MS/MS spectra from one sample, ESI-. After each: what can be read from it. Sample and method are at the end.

{"Spectrum": 1, "PrecMz": 214.0488, "Charge": "1-", "Energy": 37, "data": [[70.018, 51], [78.959, 999, "O3P-"], [80.887, 50], [140.012, 725, "C2H7NO4P-"], [152.997, 248, "C3H6O5P-"], [214.049, 811, "C5H13NO6P- precursor"]]}
ID: The ion is C5H13NO6P-. Class: Glycerophospholipids. (p = 1.00). It comes off at 677 s.

{"Spectrum": 2, "PrecMz": 112.9857, "Charge": "1-", "Energy": 37, "data": [[68.996, 999, "CF3-"], [84.991, 46, "CF3O-"]]}
ID: Ion C2F3O2-, likely [M-H]- of C2HF3O2; structure open. Class: Carboxylic acids and derivatives. (p = 0.99). It comes off at 697 s.
Chance of each structure for C2HF3O2 [M-H]-: Trifluoroacetic acid, O=C(O)C(F)(F)F (0.49) | 2,2-difluoro-2-hydroxyacetyl fluoride, O=C(F)C(O)(F)F (0.15) | fluoro 2,2-difluoroacetate, O=C(OF)C(F)F (0.03) | none of these (0.33)

{"Spectrum": 3, "PrecMz": 160.0617, "Charge": "1-", "Energy": 37, "data": [[59.014, 999, "C2H3O2-"], [74.025, 315, "C2H4NO2-"], [85.030, 76, "C4H5O2-"], [117.942, 67], [160.063, 72, "C6H10NO4- precursor"]]}
ID: The ion is C6H10NO4-. (p = 1.00). It comes off at 668 s.

{"Spectrum": 4, "PrecMz": 172.0980, "Charge": "1-", "Energy": 37, "data": [[75.009, 55, "C2H3O3-"], [102.056, 999, "C4H8NO2-"], [131.083, 724]]}
ID: Ion C8H14NO3-, likely [M-H]- of C8H15NO3; structure open. Class: Carboxylic acids and derivatives. (p = 0.96). It comes off at 681 s.

{"Spectrum": 5, "PrecMz": 134.0471, "Charge": "1-", "Energy": 37, "data": [[80.946, 40], [92.025, 47, "C4H2N3-"], [107.036, 278, "C4H3N4-"], [134.047, 999, "C5H4N5- precursor"]]}
ID: The ion is C5H4N5-. (p = 0.99). It comes off at 655 s.

{"Spectrum": 6, "PrecMz": 92.0255, "Charge": "1-", "Energy": 37, "data": [[59.000, 37], [65.014, 999, "C3HN2-"], [87.881, 41], [92.025, 292, "C4H2N3- precursor"]]}
ID: Ion C4H2N3-, likely [M-H]- of C4H3N3; structure open. (p = 0.93). It comes off at 696 s.
Chance of each structure for C4H3N3 [M-H]-: 2-(aminomethylidene)propanedinitrile, N#CC(C#N)=CN (0.14) | 1H-pyrazole-3-carbonitrile, N#Cc1cc[nH]n1 (0.04) | none of these (0.82)

{"Spectrum": 7, "PrecMz": 117.0194, "Charge": "1-", "Energy": 37, "data": [[73.030, 999, "C3H5O2-"], [77.098, 106], [86.882, 120], [117.021, 297, "C4H5O4- precursor"]]}
ID: Ion C4H5O4-, likely [M-H]- of C4H6O4; structure open. (p = 0.97). It comes off at 688 s.
Chance of each structure for C4H6O4 [M-H]-: Succinic acid, O=C(O)CCC(=O)O (0.41) | CC(O)C(=O)C(=O)O (0.06) | Methylmalonic acid, CC(C(=O)O)C(=O)O (0.05) | none of these (0.48)

{"Spectrum": 8, "PrecMz": 214.0488, "Charge": "1-", "Energy": 37, "data": [[78.959, 999, "O3P-"], [140.012, 394, "C2H7NO4P-"], [141.016, 153], [154.000, 97]]}
ID: The ion is C5H13NO6P-. (p = 0.99). It comes off at 637 s.

{"Spectrum": 9, "PrecMz": 172.0982, "Charge": "1-", "Energy": 37, "data": [[75.009, 55, "C2H3O3-"], [102.056, 999, "C4H8NO2-"], [116.072, 35], [131.083, 142]]}
ID: Ion C8H14NO3-, likely [M-H]- of C8H15NO3; structure open. Class: Carboxylic acids and derivatives. (p = 0.96). It comes off at 656 s.

{"Spectrum": 10, "PrecMz": 119.0350, "Charge": "1-", "Energy": 37, "data": [[72.993, 805, "C2HO3-"], [75.009, 454, "C2H3O3-"], [80.079, 449], [119.035, 999, "C4H7O4- precursor"]]}
ID: The ion is C4H7O4-. (p = 1.00). It comes off at 684 s.

{"Spectrum": 11, "PrecMz": 174.0772, "Charge": "1-", "Energy": 37, "data": [[71.082, 37], [75.009, 46, "C2H3O3-"], [102.056, 999, "C4H8NO2-"], [116.072, 32], [131.083, 787]]}
ID: Ion C7H12NO4-, likely [M-H]- of C7H13NO4; structure open. Class: Carboxylic acids and derivatives. (p = 0.99). It comes off at 686 s.

{"Spectrum": 12, "PrecMz": 172.0980, "Charge": "1-", "Energy": 37, "data": [[75.009, 43, "C2H3O3-"], [102.056, 999, "C4H8NO2-"], [116.072, 40], [131.083, 249]]}
ID: Ion C8H14NO3-, likely [M-H]- of C8H15NO3; structure open. Class: Carboxylic acids and derivatives. (p = 0.96). It comes off at 661 s.

{"Spectrum": 13, "PrecMz": 103.0401, "Charge": "1-", "Energy": 37, "data": [[57.034, 48, "C3H5O-"], [59.014, 999, "C2H3O2-"], [103.040, 140, "C4H7O3- precursor"]]}
ID: The ion is C4H7O3-. (p = 1.00). It comes off at 674 s.

{"Spectrum": 14, "PrecMz": 172.0981, "Charge": "1-", "Energy": 37, "data": [[57.035, 96, "C3H5O-"], [84.082, 355, "C5H10N-"], [85.030, 999, "C4H5O2-"], [86.061, 111, "C4H8NO-"], [172.098, 808, "C8H14NO3- precursor"]]}
ID: Ion C8H14NO3-, likely [M-H]- of C8H15NO3; structure open. (p = 0.99). It comes off at 660 s.
Chance of each structure for C8H15NO3 [M-H]-: CC(C)(C(=O)O)N1CCOCC1 (0.33) | none of these (0.67)

{"Spectrum": 15, "PrecMz": 172.0979, "Charge": "1-", "Energy": 37, "data": [[57.034, 110, "C3H5O-"], [84.082, 264, "C5H10N-"], [85.030, 999, "C4H5O2-"], [86.061, 126, "C4H8NO-"], [130.088, 45, "C6H12NO2-"], [172.098, 865, "C8H14NO3- precursor"]]}
ID: Ion C8H14NO3-, likely [M-H]- of C8H15NO3; structure open. (p = 0.99). It comes off at 684 s.
Chance of each structure for C8H15NO3 [M-H]-: CC(C)(C(=O)O)N1CCOCC1 (0.33) | none of these (0.67)

{"Spectrum": 16, "PrecMz": 214.0486, "Charge": "1-", "Energy": 37, "data": [[78.959, 999, "O3P-"], [140.012, 619, "C2H7NO4P-"], [152.996, 200, "C3H6O5P-"], [214.049, 716, "C5H13NO6P- precursor"]]}
ID: The ion is C5H13NO6P-. Class: Glycerophospholipids. (p = 1.00). It comes off at 653 s.

{"Spectrum": 17, "PrecMz": 160.0615, "Charge": "1-", "Energy": 37, "data": [[59.014, 999, "C2H3O2-"], [61.898, 40], [74.025, 308, "C2H4NO2-"], [85.030, 96, "C4H5O2-"], [94.925, 47], [125.147, 48]]}
ID: The ion is C6H10NO4-. (p = 1.00). It comes off at 693 s.

{"Spectrum": 18, "PrecMz": 160.0615, "Charge": "1-", "Energy": 37, "data": [[56.890, 59], [56.965, 60], [59.014, 999, "C2H3O2-"], [74.025, 397, "C2H4NO2-"], [85.029, 104, "C4H5O2-"], [105.915, 75], [120.163, 71]]}
ID: The ion is C6H10NO4-. (p = 1.00). It comes off at 642 s.

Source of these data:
Organism: Mus musculus
Acquired on: Thermo Q Exactive Plus Orbitrap
Genotype: wild type
Material: primary hepatocytes
Time: 60 min after glutamine
Treatment: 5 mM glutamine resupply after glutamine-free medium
This injection: chromatography: Other; HILICpak VT50 2D column (150 mm x 2.0 mm, 5 µm particle size, Shodex, Japan)
Data set: GLS2KO vs WT mouse hepatocytes
Repository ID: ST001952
